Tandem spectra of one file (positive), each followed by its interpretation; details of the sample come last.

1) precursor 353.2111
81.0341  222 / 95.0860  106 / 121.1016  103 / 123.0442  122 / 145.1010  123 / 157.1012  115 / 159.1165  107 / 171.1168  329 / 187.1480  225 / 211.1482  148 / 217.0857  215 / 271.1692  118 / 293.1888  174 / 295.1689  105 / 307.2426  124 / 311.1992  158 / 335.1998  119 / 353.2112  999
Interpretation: Best ion formula, uncertain: C23H29O3+. Estimated probability 0.70. RT = 4.0 min.
Assigned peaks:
- 81.0341 C5H5O+
- 95.0860 C7H11+
- 121.1016 C9H13+
- 123.0442 C7H7O2+
- 145.1010 C11H13+
- 157.1012 C12H13+ (C11H16O3 lost)
- 159.1165 C12H15+ (C11H14O3 lost)
- 171.1168 C13H15+ (C10H14O3 lost)
- 187.1480 C14H19+ (C9H10O3 lost)
- 211.1482 C16H19+ (C7H10O3 lost)
- 217.0857 C13H13O3+ (C10H16 lost)
- 271.1692 C18H23O2+ (C5H6O lost)
- 295.1689 C20H23O2+ (C3H6O lost)
- 335.1998 C23H27O2+ (H2O lost)
- 353.2112 C23H29O3+ precursor

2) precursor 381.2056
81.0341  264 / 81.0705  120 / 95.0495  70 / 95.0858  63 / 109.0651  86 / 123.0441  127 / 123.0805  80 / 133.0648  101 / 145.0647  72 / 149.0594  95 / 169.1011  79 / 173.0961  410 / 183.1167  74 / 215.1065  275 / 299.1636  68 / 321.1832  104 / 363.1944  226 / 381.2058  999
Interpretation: Composition C24H29O4+; not identified further. Estimated probability 0.99. RT = 4.0 min.
Assigned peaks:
- 81.0341 C5H5O+
- 81.0705 C6H9+
- 95.0495 C6H7O+
- 95.0858 C7H11+
- 109.0651 C7H9O+
- 123.0441 C7H7O2+
- 123.0805 C8H11O+
- 133.0648 C9H9O+
- 145.0647 C10H9O+
- 149.0594 C9H9O2+
- 169.1011 C13H13+
- 173.0961 C12H13O+
- 183.1167 C14H15+ (C10H14O4 lost)
- 215.1065 C14H15O2+ (C10H14O2 lost)
- 299.1636 C19H23O3+ (C5H6O lost)
- 381.2058 C24H29O4+ precursor

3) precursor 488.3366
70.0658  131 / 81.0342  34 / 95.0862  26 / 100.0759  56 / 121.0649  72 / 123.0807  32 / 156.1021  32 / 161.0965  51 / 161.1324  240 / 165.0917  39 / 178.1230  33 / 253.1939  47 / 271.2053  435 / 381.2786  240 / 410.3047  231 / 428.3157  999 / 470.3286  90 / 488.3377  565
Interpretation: Composition C29H46NO5+; not identified further. Likely class: Steroids and steroid derivatives. Estimated probability 1.00. RT = 4.0 min.
Assigned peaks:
- 70.0658 C4H8N+
- 100.0759 C5H10NO+
- 121.0649 C8H9O+
- 161.0965 C11H13O+
- 161.1324 C12H17+
- 271.2053 C19H27O+
- 381.2786 C26H37O2+ (C3H9NO3 lost)
- 410.3047 C27H40NO2+ (C2H6O3 lost)
- 428.3157 C27H42NO3+ (C2H4O2 lost)
- 470.3286 C29H44NO4+ (H2O lost)
- 488.3377 C29H46NO5+ precursor

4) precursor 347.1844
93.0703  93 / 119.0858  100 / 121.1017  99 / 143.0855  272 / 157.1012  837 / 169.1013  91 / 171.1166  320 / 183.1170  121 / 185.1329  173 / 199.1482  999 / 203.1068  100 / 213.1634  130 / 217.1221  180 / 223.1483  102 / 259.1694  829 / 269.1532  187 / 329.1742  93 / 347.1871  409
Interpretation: Precursor ion composition C20H27O5+; no structure assigned. RT = 4.0 min.
Assigned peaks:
- 93.0703 C7H9+
- 119.0858 C9H11+
- 121.1017 C9H13+
- 143.0855 C11H11+
- 157.1012 C12H13+ (C8H14O5 lost)
- 169.1013 C13H13+ (C7H14O5 lost)
- 171.1166 C13H15+ (C7H12O5 lost)
- 183.1170 C14H15+ (C6H12O5 lost)
- 185.1329 C14H17+ (C6H10O5 lost)
- 199.1482 C15H19+ (C5H8O5 lost)
- 203.1068 C13H15O2+ (C7H12O3 lost)
- 213.1634 C16H21+ (C4H6O5 lost)
- 217.1221 C14H17O2+ (C6H10O3 lost)
- 223.1483 C17H19+ (C3H8O5 lost)
- 259.1694 C17H23O2+ (C3H4O3 lost)
- 269.1532 C18H21O2+ (C2H6O3 lost)
- 329.1742 C20H25O4+ (H2O lost)
- 347.1871 C20H27O5+ precursor

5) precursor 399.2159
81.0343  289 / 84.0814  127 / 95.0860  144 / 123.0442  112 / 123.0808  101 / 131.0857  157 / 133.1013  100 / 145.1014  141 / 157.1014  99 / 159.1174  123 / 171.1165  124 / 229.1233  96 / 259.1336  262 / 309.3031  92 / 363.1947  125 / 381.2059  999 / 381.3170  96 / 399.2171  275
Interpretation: Formula only (level 4): ion C24H31O5+; adduct uncertain. RT = 4.0 min.
Assigned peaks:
- 81.0343 C5H5O+
- 95.0860 C7H11+
- 123.0442 C7H7O2+
- 123.0808 C8H11O+
- 131.0857 C10H11+
- 133.1013 C10H13+
- 145.1014 C11H13+
- 157.1014 C12H13+
- 159.1174 C12H15+
- 171.1165 C13H15+
- 229.1233 C15H17O2+ (C9H14O3 lost)
- 259.1336 C16H19O3+ (C8H12O2 lost)
- 363.1947 C24H27O3+ (2 H2O lost)
- 381.2059 C24H29O4+ (H2O lost)
- 399.2171 C24H31O5+ precursor

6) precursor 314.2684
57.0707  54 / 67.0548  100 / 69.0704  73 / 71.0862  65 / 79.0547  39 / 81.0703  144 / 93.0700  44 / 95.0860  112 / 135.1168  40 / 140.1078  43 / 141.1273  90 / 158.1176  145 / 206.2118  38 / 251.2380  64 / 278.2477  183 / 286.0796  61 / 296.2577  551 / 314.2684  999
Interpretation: Likely formula C18H35NO3 ([M+H]+, ion C18H36NO3+). Estimated probability 0.81. RT = 4.1 min.
Assigned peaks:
- 57.0707 C4H9+
- 67.0548 C5H7+
- 69.0704 C5H9+
- 71.0862 C5H11+
- 79.0547 C6H7+
- 81.0703 C6H9+
- 93.0700 C7H9+
- 95.0860 C7H11+
- 135.1168 C10H15+ (C8H21NO3 lost)
- 140.1078 C8H14NO+ (C10H22O2 lost)
- 141.1273 C9H17O+ (C9H19NO2 lost)
- 158.1176 C8H16NO2+ (C10H20O lost)
- 251.2380 C17H31O+ (CH5NO2 lost)
- 278.2477 C18H32NO+ (2 H2O lost)
- 296.2577 C18H34NO2+ (H2O lost)
- 314.2684 C18H36NO3+ precursor
Structure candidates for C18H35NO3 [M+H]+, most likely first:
- Prosopinine, CCC(=O)CCCCCCCCCC1CCC(O)C(CO)N1, p=0.10
- CC1NC(CCCCCCCCCCCC(=O)O)CCC1O, p=0.06
- other, p=0.84

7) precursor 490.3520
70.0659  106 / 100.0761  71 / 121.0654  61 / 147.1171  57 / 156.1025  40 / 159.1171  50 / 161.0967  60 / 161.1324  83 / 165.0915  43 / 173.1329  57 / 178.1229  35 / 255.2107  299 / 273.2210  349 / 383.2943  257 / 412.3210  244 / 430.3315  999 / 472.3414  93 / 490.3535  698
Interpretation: Composition C29H48NO5+; not identified further. Likely class: Steroids and steroid derivatives. Estimated probability 1.00. RT = 4.1 min.
Assigned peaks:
- 70.0659 C4H8N+
- 100.0761 C5H10NO+
- 121.0654 C8H9O+
- 147.1171 C11H15+
- 159.1171 C12H15+
- 161.0967 C11H13O+
- 161.1324 C12H17+
- 165.0915 C10H13O2+
- 173.1329 C13H17+
- 255.2107 C19H27+
- 273.2210 C19H29O+
- 383.2943 C26H39O2+ (C3H9NO3 lost)
- 412.3210 C27H42NO2+ (C2H6O3 lost)
- 430.3315 C27H44NO3+ (C2H4O2 lost)
- 472.3414 C29H46NO4+ (H2O lost)
- 490.3535 C29H48NO5+ precursor

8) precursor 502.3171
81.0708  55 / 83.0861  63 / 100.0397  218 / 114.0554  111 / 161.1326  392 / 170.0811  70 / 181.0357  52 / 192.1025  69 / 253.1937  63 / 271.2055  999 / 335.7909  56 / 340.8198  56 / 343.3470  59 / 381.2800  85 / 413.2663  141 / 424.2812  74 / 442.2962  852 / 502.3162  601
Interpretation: Likely formula C29H43NO6 ([M+H]+, ion C29H44NO6+). Likely class: Steroids and steroid derivatives. Estimated probability 0.94. RT = 4.1 min.
Assigned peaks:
- 81.0708 C6H9+
- 83.0861 C6H11+
- 100.0397 C4H6NO2+
- 114.0554 C5H8NO2+
- 161.1326 C12H17+
- 170.0811 C8H12NO3+
- 192.1025 C11H14NO2+
- 271.2055 C19H27O+
- 381.2800 C26H37O2+ (C3H7NO4 lost)
- 442.2962 C27H40NO4+ (C2H4O2 lost)
- 502.3162 C29H44NO6+ precursor

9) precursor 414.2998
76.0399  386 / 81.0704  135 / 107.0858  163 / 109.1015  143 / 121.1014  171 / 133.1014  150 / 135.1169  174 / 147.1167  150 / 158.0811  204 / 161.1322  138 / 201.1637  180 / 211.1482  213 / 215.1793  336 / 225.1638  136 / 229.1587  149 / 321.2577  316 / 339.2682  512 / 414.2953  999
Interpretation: No confident match or formula. RT = 4.1 min

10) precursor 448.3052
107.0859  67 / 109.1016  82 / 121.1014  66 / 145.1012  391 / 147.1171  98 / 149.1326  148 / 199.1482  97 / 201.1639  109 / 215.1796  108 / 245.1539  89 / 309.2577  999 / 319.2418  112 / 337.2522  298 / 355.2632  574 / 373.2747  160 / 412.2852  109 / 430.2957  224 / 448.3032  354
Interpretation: Composition C26H42NO5+; not identified further. Estimated probability 1.00. RT = 4.2 min.
Assigned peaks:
- 107.0859 C8H11+
- 109.1016 C8H13+
- 121.1014 C9H13+
- 145.1012 C11H13+
- 147.1171 C11H15+
- 149.1326 C11H17+
- 199.1482 C15H19+
- 201.1639 C15H21+
- 215.1796 C16H23+
- 245.1539 C16H21O2+
- 309.2577 C23H33+ (C3H9NO5 lost)
- 319.2418 C24H31+ (C2H11NO5 lost)
- 337.2522 C24H33O+ (C2H9NO4 lost)
- 355.2632 C24H35O2+ (C2H7NO3 lost)
- 373.2747 C24H37O3+ (C2H5NO2 lost)
- 412.2852 C26H38NO3+ (2 H2O lost)
- 430.2957 C26H40NO4+ (H2O lost)
- 448.3032 C26H42NO5+ precursor

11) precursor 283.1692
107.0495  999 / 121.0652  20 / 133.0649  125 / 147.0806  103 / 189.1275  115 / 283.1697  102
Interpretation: Composition C19H23O2+; not identified further. Estimated probability 1.00. RT = 4.2 min.
Assigned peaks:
- 107.0495 C7H7O+ (C12H16O lost)
- 133.0649 C9H9O+ (C10H14O lost)
- 147.0806 C10H11O+ (C9H12O lost)
- 189.1275 C13H17O+ (C6H6O lost)
- 283.1697 C19H23O2+ precursor

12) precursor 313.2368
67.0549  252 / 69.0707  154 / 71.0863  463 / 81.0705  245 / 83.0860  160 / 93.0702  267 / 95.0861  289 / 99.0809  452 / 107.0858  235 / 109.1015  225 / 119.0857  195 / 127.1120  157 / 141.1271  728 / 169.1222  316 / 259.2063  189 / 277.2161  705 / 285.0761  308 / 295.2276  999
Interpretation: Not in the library, but it fragments like FA 18:2;O offset by +15.9949 = +O. Ion C18H33O4+, neutral C18H32O4. The link is tentative. RT = 4.2 min.
Assigned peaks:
- 67.0549 C5H7+
- 69.0707 C5H9+
- 71.0863 C5H11+
- 81.0705 C6H9+
- 83.0860 C6H11+
- 93.0702 C7H9+
- 95.0861 C7H11+
- 99.0809 C6H11O+
- 107.0858 C8H11+
- 109.1015 C8H13+
- 119.0857 C9H11+ (C9H22O4 lost)
- 127.1120 C8H15O+ (C10H18O3 lost)
- 169.1222 C10H17O2+ (C8H16O2 lost)
- 259.2063 C18H27O+ (3 H2O lost)
- 277.2161 C18H29O2+ (2 H2O lost)
- 295.2276 C18H31O3+ (H2O lost)

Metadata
Species: Homo sapiens
Instrument: Q Exactive
Extract: methanol-water (1:1)
Clinical group: rheumatoid arthritis
Treatment: anti-inflammatory diet
Material: feces
Method: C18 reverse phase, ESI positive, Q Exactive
Time: visit T2
Study: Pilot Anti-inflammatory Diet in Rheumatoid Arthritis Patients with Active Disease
